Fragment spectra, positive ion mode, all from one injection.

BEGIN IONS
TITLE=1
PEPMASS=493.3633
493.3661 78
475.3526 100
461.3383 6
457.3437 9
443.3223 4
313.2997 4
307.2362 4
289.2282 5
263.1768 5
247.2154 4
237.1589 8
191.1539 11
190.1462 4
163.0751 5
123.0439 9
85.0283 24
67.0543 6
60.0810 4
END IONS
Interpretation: No confident match or formula. Observed at 5.8 min.

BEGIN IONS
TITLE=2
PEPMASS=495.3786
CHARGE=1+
495.3811 100 precursor
477.3686 65 C28H49N2O4+ loss of H2O
477.2940 5
477.2810 4
476.3558 13
445.3408 5 C27H45N2O3+ loss of CH6O2
379.2585 12 C21H35N2O4+ loss of C7H16O
288.1261 4
251.1758 8 C14H23N2O2+
191.1542 13 C12H19N2+
135.1167 4 C10H15+
131.0344 4 C5H7O4+
123.0912 5 C7H11N2+
121.1516 5
110.0838 8
91.0539 6 C7H7+
79.0545 6 C6H7+
56.0087 4
END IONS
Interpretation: Ion formula probably C28H51N2O5+. (p = 0.88). Observed at 5.8 min.
Chance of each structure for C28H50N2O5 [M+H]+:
  [O-][N+]12CCCC3(O)CCCCCCC4CCN5CCCC(O)(CCCCCCC(CC1)OC32)C5O4, p=11%
  other, p=89%

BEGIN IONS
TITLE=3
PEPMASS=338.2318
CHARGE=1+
338.2318 43 precursor
279.1585 29 C16H23O4+ loss of C3H9N
195.1383 4 C12H19O2+ loss of C7H13NO2
177.1274 5 C12H17O+ loss of C7H15NO3
149.1320 8 C11H17+ loss of C8H15NO4
109.1011 4 C8H13+
107.0854 5 C8H11+
107.0492 13 C7H7O+
95.0854 4
93.0699 8 C7H9+
85.0283 100 C4H5O2+
81.0698 6 C6H9+
79.0542 6 C6H7+
67.0542 6 C5H7+
60.0809 3
57.0337 3
55.0544 6 C4H7+
END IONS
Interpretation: Lipid: CAR 12:3 (C19H31NO4, [M+H]+). The chain is known only by its carbons and double bonds. Observed at 5.8 min.

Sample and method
Species: Mus musculus
Mass spectrometer: Q Exactive
Genotype: Baat knockout
Extract: 70% methanol
Material: feces
Dataset: BAAT knockout mouse metabolome
Tags: Mouse, bile acid, BAAT
